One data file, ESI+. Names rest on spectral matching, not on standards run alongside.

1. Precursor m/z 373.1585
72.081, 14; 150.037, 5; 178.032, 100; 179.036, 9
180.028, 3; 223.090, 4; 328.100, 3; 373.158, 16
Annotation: C20H24N2O3S, seen as [M+H]+. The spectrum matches Desacetyldiltiazem, O=C1C(O)C(c2ccc(OC)cc2)Sc2ccccc2N1CCN(C)C (MSI level 2). It comes off at 202 s.
Peak assignments: 150.037: C8H8NS+; 178.032: C9H8NOS+ loss of C11H17NO2; 223.090: C11H15N2OS+ loss of C9H10O2; 328.100: C18H18NO3S+ loss of C2H7N; 373.158: C20H25N2O3S+ (precursor)

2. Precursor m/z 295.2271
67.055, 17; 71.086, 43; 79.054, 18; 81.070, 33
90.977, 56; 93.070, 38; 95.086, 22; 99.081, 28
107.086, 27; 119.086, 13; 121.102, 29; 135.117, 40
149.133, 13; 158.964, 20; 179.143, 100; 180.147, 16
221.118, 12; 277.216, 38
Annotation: Likely formula C18H30O3 ([M+H]+, ion C18H31O3+). It comes off at 332 s.
Peak assignments: 67.055: C5H7+; 71.086: C5H11+; 79.054: C6H7+; 81.070: C6H9+; 93.070: C7H9+; 95.086: C7H11+; 99.081: C6H11O+ loss of C12H20O2; 107.086: C8H11+ loss of C10H20O3; 119.086: C9H11+ loss of C9H20O3; 121.102: C9H13+ loss of C9H18O3; 135.117: C10H15+ loss of C8H16O3; 149.133: C11H17+ loss of C7H14O3; 179.143: C12H19O+ loss of C6H12O2; 277.216: C18H29O2+ loss of H2O

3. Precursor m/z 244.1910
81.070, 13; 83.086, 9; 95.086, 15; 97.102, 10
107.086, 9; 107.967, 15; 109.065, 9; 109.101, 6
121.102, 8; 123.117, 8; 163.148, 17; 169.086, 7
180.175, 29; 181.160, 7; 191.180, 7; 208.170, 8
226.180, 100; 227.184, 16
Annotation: Likely formula C13H25NO3 ([M+H]+, ion C13H26NO3+). It comes off at 308 s.
Peak assignments: 81.070: C6H9+ loss of C7H17NO3; 83.086: C6H11+ loss of C7H15NO3; 95.086: C7H11+ loss of C6H15NO3; 97.102: C7H13+ loss of C6H13NO3; 107.086: C8H11+ loss of C5H15NO3; 109.065: C7H9O+ loss of C6H17NO2; 109.101: C8H13+ loss of C5H13NO3; 121.102: C9H13+ loss of C4H13NO3; 123.117: C9H15+ loss of C4H11NO3; 163.148: C12H19+ loss of CH7NO3; 180.175: C12H22N+ loss of CH2O2 + H2O; 181.160: C12H21O+ loss of CH5NO2; 208.170: C13H22NO+ loss of 2 H2O; 226.180: C13H24NO2+ loss of H2O
Structure candidates for C13H25NO3 [M+H]+, most likely first: 13-amino-13-oxotridecanoic acid, NC(=O)CCCCCCCCCCCC(=O)O (in silico): 0.21; other: 0.79

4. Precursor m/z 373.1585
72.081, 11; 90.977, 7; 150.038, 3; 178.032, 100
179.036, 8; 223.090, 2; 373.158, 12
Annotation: [M+H]+ of Desacetyldiltiazem (C20H24N2O3S); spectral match. COc1ccc(C2Sc3ccccc3N(CCN(C)C)C(=O)C2O)cc1. It comes off at 212 s.
Peak assignments: 150.038: C8H8NS+; 178.032: C9H8NOS+ loss of C11H17NO2; 223.090: C11H15N2OS+ loss of C9H10O2; 373.158: C20H25N2O3S+ (precursor)

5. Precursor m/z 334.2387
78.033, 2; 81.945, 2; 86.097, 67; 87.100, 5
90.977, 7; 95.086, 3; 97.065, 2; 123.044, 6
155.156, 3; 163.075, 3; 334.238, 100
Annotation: Likely formula C20H31NO3 ([M+H]+, ion C20H32NO3+). It comes off at 285 s.
Peak assignments: 86.097: C5H12N+; 95.086: C7H11+; 123.044: C7H7O2+; 163.075: C10H11O2+ loss of C10H21NO; 334.238: C20H32NO3+ (precursor)
Structure candidates for C20H31NO3 [M+H]+, most likely first: O=C(CCCCCCCCc1ccc(O)c(O)c1)N1CCCCC1 (in silico): 0.22; other: 0.78

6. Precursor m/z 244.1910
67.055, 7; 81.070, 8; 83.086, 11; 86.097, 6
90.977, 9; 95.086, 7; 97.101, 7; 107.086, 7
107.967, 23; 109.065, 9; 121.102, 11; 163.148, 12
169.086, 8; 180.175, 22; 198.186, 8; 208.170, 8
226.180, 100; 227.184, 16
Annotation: Likely formula C13H25NO3 ([M+H]+, ion C13H26NO3+). It comes off at 274 s.
Peak assignments: 67.055: C5H7+ loss of C8H19NO3; 81.070: C6H9+ loss of C7H17NO3; 83.086: C6H11+ loss of C7H15NO3; 86.097: C5H12N+ loss of C8H14O3; 95.086: C7H11+ loss of C6H15NO3; 97.101: C7H13+ loss of C6H13NO3; 107.086: C8H11+ loss of C5H15NO3; 109.065: C7H9O+ loss of C6H17NO2; 121.102: C9H13+ loss of C4H13NO3; 163.148: C12H19+ loss of CH7NO3; 180.175: C12H22N+ loss of CH2O2 + H2O; 198.186: C12H24NO+ loss of CH2O2; 208.170: C13H22NO+ loss of 2 H2O; 226.180: C13H24NO2+ loss of H2O
Structure candidates for C13H25NO3 [M+H]+, most likely first: 13-amino-13-oxotridecanoic acid, NC(=O)CCCCCCCCCCCC(=O)O (in silico): 0.13; N-Undecanoylglycine, CCCCCCCCCCC(=O)NCC(=O)O: 0.05; other: 0.82

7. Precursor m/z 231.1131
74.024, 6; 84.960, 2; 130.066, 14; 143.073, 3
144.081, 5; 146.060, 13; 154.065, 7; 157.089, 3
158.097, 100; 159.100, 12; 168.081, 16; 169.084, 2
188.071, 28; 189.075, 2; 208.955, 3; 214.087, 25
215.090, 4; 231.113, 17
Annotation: Level 2: Tetrahydroharman-3-carboxylic acid | C13H14N2O2 | [M+H]+ | CC1NC(C(=O)O)Cc2c1[nH]c1ccccc21. It comes off at 136 s.
Peak assignments: 74.024: C2H4NO2+ loss of C11H11N; 130.066: C9H8N+ indolylmethyl (quinolinium); 144.081: C10H10N+ loss of C3H5NO2; 146.060: C9H8NO+ loss of C4H7NO; 154.065: C11H8N+ loss of C2H7NO2; 158.097: C11H12N+ loss of C2H3NO2; 168.081: C12H10N+ loss of CH5NO2; 188.071: C11H10NO2+ loss of C2H5N; 214.087: C13H12NO2+ loss of NH3; 231.113: C13H15N2O2+ (precursor)

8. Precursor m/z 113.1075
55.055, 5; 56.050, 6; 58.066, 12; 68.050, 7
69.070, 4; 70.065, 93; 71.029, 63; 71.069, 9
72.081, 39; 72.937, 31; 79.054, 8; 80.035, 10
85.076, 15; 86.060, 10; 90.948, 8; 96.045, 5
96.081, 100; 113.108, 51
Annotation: Ion formula C6H13N2+; adduct and structure open. It comes off at 229 s.
Peak assignments: 55.055: C4H7+ loss of C2H6N2; 56.050: C3H6N+ loss of C3H7N; 58.066: C3H8N+ loss of C3H5N; 68.050: C4H6N+ loss of C2H7N; 69.070: C5H9+ loss of CH4N2; 70.065: C4H8N+ loss of C2H5N; 72.081: C4H10N+ loss of C2H3N; 85.076: C4H9N2+ loss of C2H4; 96.081: C6H10N+ loss of NH3; 113.108: C6H13N2+ (precursor)

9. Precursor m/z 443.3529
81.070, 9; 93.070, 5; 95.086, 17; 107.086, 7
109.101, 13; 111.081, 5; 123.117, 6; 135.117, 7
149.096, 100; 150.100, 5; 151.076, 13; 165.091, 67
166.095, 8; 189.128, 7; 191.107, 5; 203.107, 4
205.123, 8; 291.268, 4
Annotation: Ion formula C29H47O3+; adduct and structure open. Class: Prenol lipids. It comes off at 305 s.
Peak assignments: 81.070: C6H9+; 93.070: C7H9+; 95.086: C7H11+; 107.086: C8H11+; 109.101: C8H13+; 111.081: C7H11O+; 123.117: C9H15+; 135.117: C10H15+; 149.096: C10H13O+; 151.076: C9H11O2+; 165.091: C10H13O2+; 189.128: C13H17O+; 191.107: C12H15O2+; 203.107: C13H15O2+; 205.123: C13H17O2+; 291.268: C20H35O+ loss of C9H12O2

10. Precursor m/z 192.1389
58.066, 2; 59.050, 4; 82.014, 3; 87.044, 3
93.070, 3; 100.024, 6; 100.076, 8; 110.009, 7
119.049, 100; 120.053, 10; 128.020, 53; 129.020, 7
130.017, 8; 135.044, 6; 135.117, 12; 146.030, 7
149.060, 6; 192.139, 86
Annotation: Ion formula C12H18NO+; adduct and structure open. It comes off at 238 s.
Peak assignments: 59.050: C3H7O+ loss of C9H11N; 100.076: C5H10NO+ loss of C7H8; 119.049: C8H7O+ loss of C4H11N; 135.117: C10H15+ loss of C2H3NO; 192.139: C12H18NO+ (precursor)

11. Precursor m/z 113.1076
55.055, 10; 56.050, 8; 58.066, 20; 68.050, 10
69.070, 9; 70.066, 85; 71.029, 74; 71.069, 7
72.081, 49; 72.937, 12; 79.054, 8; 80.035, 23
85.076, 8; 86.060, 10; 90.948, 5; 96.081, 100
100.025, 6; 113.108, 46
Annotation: Ion formula C6H13N2+; adduct and structure open. It comes off at 295 s.
Peak assignments: 55.055: C4H7+ loss of C2H6N2; 56.050: C3H6N+ loss of C3H7N; 58.066: C3H8N+ loss of C3H5N; 68.050: C4H6N+ loss of C2H7N; 69.070: C5H9+ loss of CH4N2; 70.066: C4H8N+ loss of C2H5N; 72.081: C4H10N+ loss of C2H3N; 85.076: C4H9N2+ loss of C2H4; 96.081: C6H10N+ loss of NH3; 113.108: C6H13N2+ (precursor)

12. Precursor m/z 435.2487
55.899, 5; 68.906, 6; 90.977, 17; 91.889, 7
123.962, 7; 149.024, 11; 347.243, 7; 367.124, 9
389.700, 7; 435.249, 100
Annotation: No confident match or formula. It comes off at 271 s.

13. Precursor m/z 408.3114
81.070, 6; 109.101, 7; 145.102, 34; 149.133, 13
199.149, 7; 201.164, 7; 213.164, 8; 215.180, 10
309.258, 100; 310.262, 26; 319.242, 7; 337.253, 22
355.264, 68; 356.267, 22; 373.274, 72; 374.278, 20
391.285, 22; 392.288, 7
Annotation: Tentative: 12-Ketolithocholic acid (C24H38O4, [M+NH4]+), CC12C(=O)CC3C(CCC4CC(O)CCC43C)C1CCC2C(C)CCC(=O)O, or a close isomer. It comes off at 283 s.
Peak assignments: 81.070: C6H9+; 109.101: C8H13+; 145.102: C11H13+; 149.133: C11H17+; 199.149: C15H19+; 201.164: C15H21+; 213.164: C16H21+ loss of C8H21NO4; 215.180: C16H23+ loss of C8H19NO4; 309.258: C23H33+ loss of CH9NO4; 337.253: C24H33O+ loss of H9NO3; 355.264: C24H35O2+ loss of 2 H2O + NH3; 373.274: C24H37O3+ loss of H2O + NH3; 391.285: C24H39O4+ loss of NH3

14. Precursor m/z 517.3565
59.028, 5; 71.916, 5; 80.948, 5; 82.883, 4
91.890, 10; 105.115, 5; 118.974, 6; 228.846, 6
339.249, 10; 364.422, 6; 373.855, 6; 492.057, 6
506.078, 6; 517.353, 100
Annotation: No confident match or formula. It comes off at 306 s.

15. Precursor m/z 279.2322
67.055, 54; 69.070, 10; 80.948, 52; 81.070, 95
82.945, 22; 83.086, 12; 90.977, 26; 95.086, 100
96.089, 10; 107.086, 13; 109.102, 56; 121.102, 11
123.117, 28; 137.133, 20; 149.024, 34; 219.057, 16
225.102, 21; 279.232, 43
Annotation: Ion formula C18H31O2+; adduct and structure open. Class: Fatty Acyls. It comes off at 319 s.
Peak assignments: 67.055: C5H7+; 69.070: C5H9+; 81.070: C6H9+ loss of C12H22O2; 83.086: C6H11+ loss of C12H20O2; 95.086: C7H11+ loss of C11H20O2; 107.086: C8H11+ loss of C10H20O2; 109.102: C8H13+ loss of C10H18O2; 121.102: C9H13+ loss of C9H18O2; 123.117: C9H15+ loss of C9H16O2; 137.133: C10H17+ loss of C8H14O2; 279.232: C18H31O2+ (precursor)

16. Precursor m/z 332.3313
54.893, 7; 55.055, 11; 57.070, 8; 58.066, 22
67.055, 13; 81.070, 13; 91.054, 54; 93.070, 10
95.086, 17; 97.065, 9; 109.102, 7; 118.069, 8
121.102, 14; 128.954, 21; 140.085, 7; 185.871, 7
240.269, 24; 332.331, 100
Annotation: Ion formula C23H42N+; adduct and structure open. It comes off at 338 s.
Peak assignments: 55.055: C4H7+; 57.070: C4H9+; 58.066: C3H8N+; 67.055: C5H7+; 81.070: C6H9+; 91.054: C7H7+; 93.070: C7H9+; 95.086: C7H11+; 109.102: C8H13+; 121.102: C9H13+; 240.269: C16H34N+ loss of C7H8; 332.331: C23H42N+ (precursor)

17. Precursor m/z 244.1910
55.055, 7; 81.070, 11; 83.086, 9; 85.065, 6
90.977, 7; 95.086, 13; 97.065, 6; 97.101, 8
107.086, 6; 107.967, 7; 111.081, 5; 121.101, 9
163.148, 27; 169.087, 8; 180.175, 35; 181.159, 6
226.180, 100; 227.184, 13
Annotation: Likely formula C13H25NO3 ([M+H]+, ion C13H26NO3+). It comes off at 240 s.
Peak assignments: 55.055: C4H7+ loss of C9H19NO3; 81.070: C6H9+ loss of C7H17NO3; 83.086: C6H11+ loss of C7H15NO3; 85.065: C5H9O+ loss of C8H17NO2; 95.086: C7H11+ loss of C6H15NO3; 97.065: C6H9O+ loss of C7H17NO2; 97.101: C7H13+ loss of C6H13NO3; 107.086: C8H11+ loss of C5H15NO3; 111.081: C7H11O+ loss of C6H15NO2; 121.101: C9H13+ loss of C4H13NO3; 163.148: C12H19+ loss of CH7NO3; 180.175: C12H22N+ loss of CH2O2 + H2O; 181.159: C12H21O+ loss of CH5NO2; 226.180: C13H24NO2+ loss of H2O
Structure candidates for C13H25NO3 [M+H]+, most likely first: 13-amino-13-oxotridecanoic acid, NC(=O)CCCCCCCCCCCC(=O)O (in silico): 0.21; other: 0.79

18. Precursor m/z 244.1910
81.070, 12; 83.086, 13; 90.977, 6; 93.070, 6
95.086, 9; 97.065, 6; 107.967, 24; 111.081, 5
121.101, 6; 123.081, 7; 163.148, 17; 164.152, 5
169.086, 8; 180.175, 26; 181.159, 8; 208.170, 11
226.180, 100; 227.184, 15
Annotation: Likely formula C13H25NO3 ([M+H]+, ion C13H26NO3+). It comes off at 324 s.
Peak assignments: 81.070: C6H9+ loss of C7H17NO3; 83.086: C6H11+ loss of C7H15NO3; 93.070: C7H9+ loss of C6H17NO3; 95.086: C7H11+ loss of C6H15NO3; 97.065: C6H9O+ loss of C7H17NO2; 111.081: C7H11O+ loss of C6H15NO2; 121.101: C9H13+ loss of C4H13NO3; 123.081: C8H11O+ loss of C5H15NO2; 163.148: C12H19+ loss of CH7NO3; 180.175: C12H22N+ loss of CH2O2 + H2O; 181.159: C12H21O+ loss of CH5NO2; 208.170: C13H22NO+ loss of 2 H2O; 226.180: C13H24NO2+ loss of H2O
Structure candidates for C13H25NO3 [M+H]+, most likely first: 13-amino-13-oxotridecanoic acid, NC(=O)CCCCCCCCCCCC(=O)O (in silico): 0.21; other: 0.79

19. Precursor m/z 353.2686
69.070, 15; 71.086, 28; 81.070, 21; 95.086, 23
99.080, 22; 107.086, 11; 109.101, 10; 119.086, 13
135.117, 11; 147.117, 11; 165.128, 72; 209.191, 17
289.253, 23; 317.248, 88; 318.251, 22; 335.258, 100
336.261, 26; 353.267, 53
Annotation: Unassigned. It comes off at 345 s.

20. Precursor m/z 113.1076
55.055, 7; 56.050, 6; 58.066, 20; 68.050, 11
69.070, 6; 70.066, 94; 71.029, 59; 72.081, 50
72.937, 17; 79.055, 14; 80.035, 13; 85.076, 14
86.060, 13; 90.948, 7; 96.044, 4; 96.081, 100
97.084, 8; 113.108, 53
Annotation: Ion formula C6H13N2+; adduct and structure open. It comes off at 263 s.
Peak assignments: 55.055: C4H7+ loss of C2H6N2; 56.050: C3H6N+ loss of C3H7N; 58.066: C3H8N+ loss of C3H5N; 68.050: C4H6N+ loss of C2H7N; 69.070: C5H9+ loss of CH4N2; 70.066: C4H8N+ loss of C2H5N; 72.081: C4H10N+ loss of C2H3N; 85.076: C4H9N2+ loss of C2H4; 96.081: C6H10N+ loss of NH3; 113.108: C6H13N2+ (precursor)

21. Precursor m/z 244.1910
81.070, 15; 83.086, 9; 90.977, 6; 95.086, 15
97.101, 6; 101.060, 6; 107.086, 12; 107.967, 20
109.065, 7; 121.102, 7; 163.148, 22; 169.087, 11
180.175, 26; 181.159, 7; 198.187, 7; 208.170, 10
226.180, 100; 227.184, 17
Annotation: Likely formula C13H25NO3 ([M+H]+, ion C13H26NO3+). It comes off at 335 s.
Peak assignments: 81.070: C6H9+ loss of C7H17NO3; 83.086: C6H11+ loss of C7H15NO3; 95.086: C7H11+ loss of C6H15NO3; 97.101: C7H13+ loss of C6H13NO3; 101.060: C5H9O2+ loss of C8H17NO; 107.086: C8H11+ loss of C5H15NO3; 109.065: C7H9O+ loss of C6H17NO2; 121.102: C9H13+ loss of C4H13NO3; 163.148: C12H19+ loss of CH7NO3; 180.175: C12H22N+ loss of CH2O2 + H2O; 181.159: C12H21O+ loss of CH5NO2; 198.187: C12H24NO+ loss of CH2O2; 208.170: C13H22NO+ loss of 2 H2O; 226.180: C13H24NO2+ loss of H2O
Structure candidates for C13H25NO3 [M+H]+, most likely first: 13-amino-13-oxotridecanoic acid, NC(=O)CCCCCCCCCCCC(=O)O (in silico): 0.21; other: 0.79

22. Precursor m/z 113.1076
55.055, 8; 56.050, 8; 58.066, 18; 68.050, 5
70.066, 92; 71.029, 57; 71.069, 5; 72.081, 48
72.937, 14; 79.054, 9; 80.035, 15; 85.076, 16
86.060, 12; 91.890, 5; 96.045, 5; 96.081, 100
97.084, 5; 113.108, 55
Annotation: Ion formula C6H13N2+; adduct and structure open. It comes off at 274 s.
Peak assignments: 55.055: C4H7+ loss of C2H6N2; 56.050: C3H6N+ loss of C3H7N; 58.066: C3H8N+ loss of C3H5N; 68.050: C4H6N+ loss of C2H7N; 70.066: C4H8N+ loss of C2H5N; 72.081: C4H10N+ loss of C2H3N; 85.076: C4H9N2+ loss of C2H4; 96.081: C6H10N+ loss of NH3; 113.108: C6H13N2+ (precursor)

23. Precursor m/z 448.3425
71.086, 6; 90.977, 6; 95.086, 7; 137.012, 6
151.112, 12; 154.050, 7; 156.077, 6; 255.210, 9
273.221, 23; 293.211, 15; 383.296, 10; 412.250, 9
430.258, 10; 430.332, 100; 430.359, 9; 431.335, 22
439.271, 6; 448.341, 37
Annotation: Ion formula C27H46NO4+; adduct and structure open. It comes off at 219 s.
Peak assignments: 71.086: C5H11+; 95.086: C7H11+; 151.112: C10H15O+; 154.050: C7H8NO3+; 273.221: C19H29O+ loss of C8H17NO3; 293.211: C18H29O3+ loss of C9H17NO; 383.296: C26H39O2+ loss of CH7NO2; 430.332: C27H44NO3+ loss of H2O; 448.341: C27H46NO4+ (precursor)

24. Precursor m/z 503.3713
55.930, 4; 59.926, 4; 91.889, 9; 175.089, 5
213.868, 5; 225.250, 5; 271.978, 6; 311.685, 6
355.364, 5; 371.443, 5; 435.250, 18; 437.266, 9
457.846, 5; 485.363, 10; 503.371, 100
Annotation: No annotation. It comes off at 300 s.

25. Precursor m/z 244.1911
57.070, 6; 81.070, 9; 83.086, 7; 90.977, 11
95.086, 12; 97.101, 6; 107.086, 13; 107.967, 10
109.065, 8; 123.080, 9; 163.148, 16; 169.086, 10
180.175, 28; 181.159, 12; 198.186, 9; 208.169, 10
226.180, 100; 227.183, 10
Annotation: Likely formula C13H25NO3 ([M+H]+, ion C13H26NO3+). It comes off at 253 s.
Peak assignments: 57.070: C4H9+ loss of C9H17NO3; 81.070: C6H9+ loss of C7H17NO3; 83.086: C6H11+ loss of C7H15NO3; 95.086: C7H11+ loss of C6H15NO3; 97.101: C7H13+ loss of C6H13NO3; 107.086: C8H11+ loss of C5H15NO3; 109.065: C7H9O+ loss of C6H17NO2; 123.080: C8H11O+ loss of C5H15NO2; 163.148: C12H19+ loss of CH7NO3; 180.175: C12H22N+ loss of CH2O2 + H2O; 181.159: C12H21O+ loss of CH5NO2; 198.186: C12H24NO+ loss of CH2O2; 208.169: C13H22NO+ loss of 2 H2O; 226.180: C13H24NO2+ loss of H2O
Structure candidates for C13H25NO3 [M+H]+, most likely first: 13-amino-13-oxotridecanoic acid, NC(=O)CCCCCCCCCCCC(=O)O (in silico): 0.21; other: 0.79

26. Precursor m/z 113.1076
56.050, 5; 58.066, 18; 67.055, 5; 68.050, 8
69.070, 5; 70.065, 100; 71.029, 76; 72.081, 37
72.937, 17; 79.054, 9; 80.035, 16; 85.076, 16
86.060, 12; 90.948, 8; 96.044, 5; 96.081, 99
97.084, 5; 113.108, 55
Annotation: Ion formula C6H13N2+; adduct and structure open. It comes off at 251 s.
Peak assignments: 56.050: C3H6N+ loss of C3H7N; 58.066: C3H8N+ loss of C3H5N; 67.055: C5H7+ loss of CH6N2; 68.050: C4H6N+ loss of C2H7N; 69.070: C5H9+ loss of CH4N2; 70.065: C4H8N+ loss of C2H5N; 72.081: C4H10N+ loss of C2H3N; 85.076: C4H9N2+ loss of C2H4; 96.081: C6H10N+ loss of NH3; 113.108: C6H13N2+ (precursor)

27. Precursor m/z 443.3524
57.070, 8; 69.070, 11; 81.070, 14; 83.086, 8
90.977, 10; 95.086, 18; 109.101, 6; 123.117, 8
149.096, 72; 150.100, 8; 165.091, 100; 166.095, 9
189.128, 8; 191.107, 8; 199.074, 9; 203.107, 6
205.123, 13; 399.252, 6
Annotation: Ion formula C29H47O3+; adduct and structure open. It comes off at 337 s.
Peak assignments: 57.070: C4H9+; 69.070: C5H9+; 81.070: C6H9+; 83.086: C6H11+; 95.086: C7H11+; 109.101: C8H13+; 123.117: C9H15+; 149.096: C10H13O+; 165.091: C10H13O2+; 189.128: C13H17O+; 191.107: C12H15O2+; 203.107: C13H15O2+; 205.123: C13H17O2+

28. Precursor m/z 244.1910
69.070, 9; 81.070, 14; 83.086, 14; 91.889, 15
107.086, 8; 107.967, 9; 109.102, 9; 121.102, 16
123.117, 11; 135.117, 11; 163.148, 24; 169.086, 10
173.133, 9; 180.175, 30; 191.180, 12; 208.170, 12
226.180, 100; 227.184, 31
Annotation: Likely formula C13H25NO3 ([M+H]+, ion C13H26NO3+). It comes off at 296 s.
Peak assignments: 69.070: C5H9+ loss of C8H17NO3; 81.070: C6H9+ loss of C7H17NO3; 83.086: C6H11+ loss of C7H15NO3; 107.086: C8H11+ loss of C5H15NO3; 109.102: C8H13+ loss of C5H13NO3; 121.102: C9H13+ loss of C4H13NO3; 123.117: C9H15+ loss of C4H11NO3; 135.117: C10H15+ loss of C3H11NO3; 163.148: C12H19+ loss of CH7NO3; 173.133: C13H17+ loss of H9NO3; 180.175: C12H22N+ loss of CH2O2 + H2O; 208.170: C13H22NO+ loss of 2 H2O; 226.180: C13H24NO2+ loss of H2O
Structure candidates for C13H25NO3 [M+H]+, most likely first: 13-amino-13-oxotridecanoic acid, NC(=O)CCCCCCCCCCCC(=O)O (in silico): 0.21; other: 0.79

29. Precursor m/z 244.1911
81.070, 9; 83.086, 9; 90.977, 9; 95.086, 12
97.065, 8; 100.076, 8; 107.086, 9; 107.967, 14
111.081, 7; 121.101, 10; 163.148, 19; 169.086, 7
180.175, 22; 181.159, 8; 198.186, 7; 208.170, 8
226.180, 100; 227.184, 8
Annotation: Likely formula C13H25NO3 ([M+H]+, ion C13H26NO3+). It comes off at 264 s.
Peak assignments: 81.070: C6H9+ loss of C7H17NO3; 83.086: C6H11+ loss of C7H15NO3; 95.086: C7H11+ loss of C6H15NO3; 97.065: C6H9O+ loss of C7H17NO2; 100.076: C5H10NO+ loss of C8H16O2; 107.086: C8H11+ loss of C5H15NO3; 111.081: C7H11O+ loss of C6H15NO2; 121.101: C9H13+ loss of C4H13NO3; 163.148: C12H19+ loss of CH7NO3; 180.175: C12H22N+ loss of CH2O2 + H2O; 181.159: C12H21O+ loss of CH5NO2; 198.186: C12H24NO+ loss of CH2O2; 208.170: C13H22NO+ loss of 2 H2O; 226.180: C13H24NO2+ loss of H2O
Structure candidates for C13H25NO3 [M+H]+, most likely first: 13-amino-13-oxotridecanoic acid, NC(=O)CCCCCCCCCCCC(=O)O (in silico): 0.21; other: 0.79

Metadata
Source: Homo sapiens
Acquired on: Q Exactive
Preparation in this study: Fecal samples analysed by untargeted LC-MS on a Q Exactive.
Material: feces
Clinical group: inflammatory bowel disease
Dataset: IBD Stool Samples Metabolomics
